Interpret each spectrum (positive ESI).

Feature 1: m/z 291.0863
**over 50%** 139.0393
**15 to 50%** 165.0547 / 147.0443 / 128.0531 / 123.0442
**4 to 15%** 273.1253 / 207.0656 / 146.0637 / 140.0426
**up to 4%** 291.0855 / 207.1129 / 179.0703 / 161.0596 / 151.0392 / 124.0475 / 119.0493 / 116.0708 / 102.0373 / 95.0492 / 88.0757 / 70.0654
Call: Likely formula C15H14O6 ([M+H]+, ion C15H15O6+). RT 2.1 min.
Ranked candidates for C15H14O6 [M+H]+: 13% epicatechin, Oc1cc(O)c2c(c1)OC(c1ccc(O)c(O)c1)C(O)C2; 87% other

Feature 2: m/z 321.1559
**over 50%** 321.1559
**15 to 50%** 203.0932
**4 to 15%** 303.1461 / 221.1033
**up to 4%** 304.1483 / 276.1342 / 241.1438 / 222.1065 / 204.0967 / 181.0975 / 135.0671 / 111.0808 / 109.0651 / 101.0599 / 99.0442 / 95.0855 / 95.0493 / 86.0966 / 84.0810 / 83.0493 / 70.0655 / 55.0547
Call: Best ion formula, uncertain: C15H21N4O4+. This ion alone may not settle the call. RT 2.2 min.

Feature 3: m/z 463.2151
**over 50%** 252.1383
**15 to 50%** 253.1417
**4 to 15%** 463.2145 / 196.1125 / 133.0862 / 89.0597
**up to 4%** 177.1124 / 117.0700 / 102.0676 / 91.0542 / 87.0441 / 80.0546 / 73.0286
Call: C28H31ClN2O2, seen as [M+H]+; assigned to desmethyl loperamide, CNC(=O)C(CCN1CCC(O)(c2ccc(Cl)cc2)CC1)(c1ccccc1)c1ccccc1. Likely class: Benzene and substituted derivatives. RT 4.0 min.
Ranked candidates for C28H31ClN2O2 [M+H]+: 97% desmethyl loperamide, CNC(=O)C(CCN1CCC(O)(c2ccc(Cl)cc2)CC1)(c1ccccc1)c1ccccc1; 3% other

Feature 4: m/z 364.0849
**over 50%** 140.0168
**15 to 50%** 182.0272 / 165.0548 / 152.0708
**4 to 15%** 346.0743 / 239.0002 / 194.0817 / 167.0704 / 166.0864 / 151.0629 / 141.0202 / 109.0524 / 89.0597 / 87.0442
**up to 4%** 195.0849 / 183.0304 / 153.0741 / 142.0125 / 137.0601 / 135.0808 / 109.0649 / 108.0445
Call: Likely formula C17H17NO6S ([M+H]+, ion C17H18NO6S+). RT 2.7 min.

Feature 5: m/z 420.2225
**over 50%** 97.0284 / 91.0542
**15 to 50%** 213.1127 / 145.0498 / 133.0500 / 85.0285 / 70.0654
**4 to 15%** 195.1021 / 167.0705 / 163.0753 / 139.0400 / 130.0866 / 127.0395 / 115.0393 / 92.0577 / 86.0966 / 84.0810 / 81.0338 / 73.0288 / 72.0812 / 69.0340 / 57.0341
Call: The ion is C19H34NO9+. RT 2.2 min.

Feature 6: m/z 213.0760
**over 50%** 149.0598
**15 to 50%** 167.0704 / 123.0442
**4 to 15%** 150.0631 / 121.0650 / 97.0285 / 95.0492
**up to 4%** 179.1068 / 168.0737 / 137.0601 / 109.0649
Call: Fragments: 167.0704 C9H11O3+, 149.0598 C9H9O2+, 123.0442 C7H7O2+, 121.0650 C8H9O+. Likely formula C10H12O5 ([M+H]+, ion C10H13O5+). RT 2.8 min.

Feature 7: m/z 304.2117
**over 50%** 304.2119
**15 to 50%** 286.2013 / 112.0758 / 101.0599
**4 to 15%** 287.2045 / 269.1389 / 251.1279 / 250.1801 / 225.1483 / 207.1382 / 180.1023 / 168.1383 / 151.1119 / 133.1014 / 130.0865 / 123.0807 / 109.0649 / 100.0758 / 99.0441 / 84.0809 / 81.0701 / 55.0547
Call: Main product ions: 286.2013 C15H28NO4+, 112.0758 C6H10NO+, 101.0599 C5H9O2+. Likely formula C15H29NO5 ([M+H]+, ion C15H30NO5+). RT 2.6 min.

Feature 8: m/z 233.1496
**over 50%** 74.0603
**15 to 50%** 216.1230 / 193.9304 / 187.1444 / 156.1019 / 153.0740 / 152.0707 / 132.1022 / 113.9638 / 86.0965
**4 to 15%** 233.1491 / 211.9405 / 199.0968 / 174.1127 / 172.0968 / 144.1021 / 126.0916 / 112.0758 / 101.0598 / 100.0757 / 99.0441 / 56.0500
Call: Assigned ions: 132.1022 C6H14NO2+, 74.0603 C3H8NO+. Likely formula C10H20N2O4 ([M+H]+, ion C10H21N2O4+). Likely class: Carboxylic acids and derivatives. RT 0.6 min.
Ranked candidates for C10H20N2O4 [M+H]+: 16% Threonylleucine, CC(C)CC(NC(=O)C(N)C(C)O)C(=O)O; 8% Thr-Ile, CCC(C)C(NC(=O)C(N)C(C)O)C(=O)O; 76% other

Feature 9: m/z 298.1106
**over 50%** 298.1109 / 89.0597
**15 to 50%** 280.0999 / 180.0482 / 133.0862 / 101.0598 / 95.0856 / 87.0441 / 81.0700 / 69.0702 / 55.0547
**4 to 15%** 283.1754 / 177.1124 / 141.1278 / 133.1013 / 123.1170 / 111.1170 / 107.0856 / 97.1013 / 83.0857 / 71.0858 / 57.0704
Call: Likely formula C14H19NO4S ([M+H]+, ion C14H20NO4S+). RT 1.7 min.

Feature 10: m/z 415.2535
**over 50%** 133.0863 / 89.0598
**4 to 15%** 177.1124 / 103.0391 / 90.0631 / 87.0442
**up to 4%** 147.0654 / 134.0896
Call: Formula C18H38O10, ion [M+H]+. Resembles Nonaethylene glycol (C(COCCOCCOCCOCCOCCOCCOCCO)OCCO) but not peak for peak; possibly an isomer. (Organic oxygen compounds > Organooxygen compounds). RT 2.5 min.

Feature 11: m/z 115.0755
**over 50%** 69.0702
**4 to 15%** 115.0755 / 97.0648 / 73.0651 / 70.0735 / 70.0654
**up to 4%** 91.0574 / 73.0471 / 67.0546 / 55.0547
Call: Fragments: 97.0648 C6H9O+, 73.0651 C4H9O+, 69.0702 C5H9+. Likely formula C6H10O2 ([M+H]+, ion C6H11O2+). Likely class: Lactones. RT 1.2 min.
Ranked candidates for C6H10O2 [M+H]+: 31% Caprolactone, O=C1CCCCCO1; 5% 5-Hexanolide, CC1CCCC(=O)O1; 4% Gamma-Caprolactone, CCC1CCC(=O)O1; 60% other

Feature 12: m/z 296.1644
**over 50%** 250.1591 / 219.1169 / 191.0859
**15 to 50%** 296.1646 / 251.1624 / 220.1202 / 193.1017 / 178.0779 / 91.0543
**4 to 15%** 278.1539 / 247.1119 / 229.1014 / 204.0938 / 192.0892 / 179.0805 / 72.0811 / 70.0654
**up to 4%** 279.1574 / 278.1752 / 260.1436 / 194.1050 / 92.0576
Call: Likely formula C19H21NO2 ([M+H]+, ion C19H22NO2+). RT 2.9 min.
Ranked candidates for C19H21NO2 [M+H]+: 8% CNCCCC1(C(=O)O)c2ccccc2Cc2ccccc21 (in silico); 6% CNCCCC12OC(c3ccccc31)C(O)c1ccccc12; 86% other

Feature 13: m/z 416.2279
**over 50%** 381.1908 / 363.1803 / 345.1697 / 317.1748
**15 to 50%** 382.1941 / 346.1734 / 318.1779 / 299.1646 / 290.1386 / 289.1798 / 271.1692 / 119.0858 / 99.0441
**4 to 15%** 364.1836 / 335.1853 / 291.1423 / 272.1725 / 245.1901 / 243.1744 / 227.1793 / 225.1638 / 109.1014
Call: Likely formula C20H30O8 ([M+NH4]+, ion C20H34NO8+). RT 2.5 min.

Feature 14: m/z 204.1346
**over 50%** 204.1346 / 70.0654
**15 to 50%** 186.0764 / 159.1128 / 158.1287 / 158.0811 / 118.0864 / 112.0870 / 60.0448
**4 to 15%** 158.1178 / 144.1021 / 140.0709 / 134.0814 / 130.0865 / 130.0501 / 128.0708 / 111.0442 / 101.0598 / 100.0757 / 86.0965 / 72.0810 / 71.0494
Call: Fragment formulas: 112.0870 C5H10N3+, 70.0654 C4H8N+. Likely formula C8H17N3O3 ([M+H]+, ion C8H18N3O3+). RT 0.4 min.

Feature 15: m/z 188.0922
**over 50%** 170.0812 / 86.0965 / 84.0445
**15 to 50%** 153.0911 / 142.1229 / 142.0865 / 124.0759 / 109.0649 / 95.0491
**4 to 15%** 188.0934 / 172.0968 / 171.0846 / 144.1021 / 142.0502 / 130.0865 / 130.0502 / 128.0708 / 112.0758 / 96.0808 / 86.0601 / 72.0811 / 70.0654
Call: Assigned ions: 170.0812 C8H12NO3+, 86.0965 C5H12N+. The ion is C8H14NO4+. RT 0.4 min.

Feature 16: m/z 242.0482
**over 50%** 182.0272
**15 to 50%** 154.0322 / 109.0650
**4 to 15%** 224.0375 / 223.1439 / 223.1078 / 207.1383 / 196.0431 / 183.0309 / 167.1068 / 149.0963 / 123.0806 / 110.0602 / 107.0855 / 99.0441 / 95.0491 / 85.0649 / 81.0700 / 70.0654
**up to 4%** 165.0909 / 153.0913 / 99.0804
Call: Main product ions: 182.0272 C8H8NO2S+, 154.0322 C7H8NOS+. Likely formula C10H11NO4S ([M+H]+, ion C10H12NO4S+). RT 2.0 min.

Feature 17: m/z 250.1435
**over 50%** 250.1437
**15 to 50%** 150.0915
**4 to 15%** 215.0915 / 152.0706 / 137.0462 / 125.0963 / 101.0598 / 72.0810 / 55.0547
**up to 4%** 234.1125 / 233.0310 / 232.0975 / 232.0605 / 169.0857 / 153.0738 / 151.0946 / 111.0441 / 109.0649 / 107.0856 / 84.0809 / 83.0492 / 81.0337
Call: Fragments: 152.0706 C8H10NO2+, 150.0915 C9H12NO+, 101.0598 C5H9O2+. The ion is C14H20NO3+. RT 0.5 min.

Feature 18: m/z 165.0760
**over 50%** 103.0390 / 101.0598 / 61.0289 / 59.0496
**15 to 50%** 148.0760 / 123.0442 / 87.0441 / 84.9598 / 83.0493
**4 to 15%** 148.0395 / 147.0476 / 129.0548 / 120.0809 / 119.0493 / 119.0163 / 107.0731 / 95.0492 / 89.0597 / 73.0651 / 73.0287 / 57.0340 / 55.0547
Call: The ion is best explained as C6H13O5+. RT 0.4 min.

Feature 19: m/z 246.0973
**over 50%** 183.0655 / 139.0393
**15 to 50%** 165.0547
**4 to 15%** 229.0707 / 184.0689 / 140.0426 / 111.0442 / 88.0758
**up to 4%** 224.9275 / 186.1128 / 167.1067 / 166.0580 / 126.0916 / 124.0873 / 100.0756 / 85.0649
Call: The ion is C10H16NO6+. RT 1.2 min.

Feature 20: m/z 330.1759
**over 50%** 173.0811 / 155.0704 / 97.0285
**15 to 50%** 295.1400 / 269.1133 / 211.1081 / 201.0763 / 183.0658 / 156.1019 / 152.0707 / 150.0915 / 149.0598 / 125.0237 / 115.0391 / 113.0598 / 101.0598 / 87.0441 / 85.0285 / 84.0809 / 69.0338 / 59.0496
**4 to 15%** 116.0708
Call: Fragment formulas: 173.0811 C8H13O4+, 155.0704 C8H11O3+. The ion is C12H28NO9+. RT 0.4 min.

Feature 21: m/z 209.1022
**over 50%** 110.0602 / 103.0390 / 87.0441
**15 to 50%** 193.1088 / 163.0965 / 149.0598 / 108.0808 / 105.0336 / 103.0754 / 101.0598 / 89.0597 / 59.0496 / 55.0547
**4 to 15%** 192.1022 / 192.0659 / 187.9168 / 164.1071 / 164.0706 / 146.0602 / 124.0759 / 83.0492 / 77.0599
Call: The ion is C8H17O6+. RT 0.6 min.

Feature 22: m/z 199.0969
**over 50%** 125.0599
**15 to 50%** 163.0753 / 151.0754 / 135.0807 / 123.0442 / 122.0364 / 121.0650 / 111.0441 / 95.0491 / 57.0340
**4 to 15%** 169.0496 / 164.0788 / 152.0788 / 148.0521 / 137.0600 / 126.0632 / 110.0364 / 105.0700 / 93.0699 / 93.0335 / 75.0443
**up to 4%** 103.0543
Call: [M+H]+ of Guaifenesin (C10H14O4); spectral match. COc1ccccc1OCC(O)CO. RT 2.7 min.

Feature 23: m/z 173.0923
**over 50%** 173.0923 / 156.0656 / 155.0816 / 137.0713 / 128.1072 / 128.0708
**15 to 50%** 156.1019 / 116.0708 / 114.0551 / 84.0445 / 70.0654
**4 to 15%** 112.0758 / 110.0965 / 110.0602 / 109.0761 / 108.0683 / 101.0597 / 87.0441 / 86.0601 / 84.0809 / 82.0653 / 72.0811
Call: Likely formula C7H12N2O3 ([M+H]+, ion C7H13N2O3+). RT 0.3 min.
Ranked candidates for C7H12N2O3 [M+H]+: 38% 4-(1H-imidazol-5-yl)butane-1,2,3-triol, OCC(O)C(O)Cc1cnc[nH]1; 62% other

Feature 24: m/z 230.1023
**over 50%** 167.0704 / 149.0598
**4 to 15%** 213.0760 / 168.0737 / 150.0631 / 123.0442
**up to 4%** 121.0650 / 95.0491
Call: Main product ions: 167.0704 C9H11O3+, 149.0598 C9H9O2+. Likely formula C10H12O5 ([M+NH4]+, ion C10H16NO5+). RT 2.8 min.

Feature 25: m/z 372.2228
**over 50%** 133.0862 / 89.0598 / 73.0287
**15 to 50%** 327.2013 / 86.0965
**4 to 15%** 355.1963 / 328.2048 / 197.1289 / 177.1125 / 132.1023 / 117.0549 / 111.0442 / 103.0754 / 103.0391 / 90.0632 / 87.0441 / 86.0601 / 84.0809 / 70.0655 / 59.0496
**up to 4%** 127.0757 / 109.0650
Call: Best ion formula, uncertain: C15H34NO9+. RT 2.5 min.

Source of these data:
Species: Homo sapiens
Acquired on: Q Exactive
Study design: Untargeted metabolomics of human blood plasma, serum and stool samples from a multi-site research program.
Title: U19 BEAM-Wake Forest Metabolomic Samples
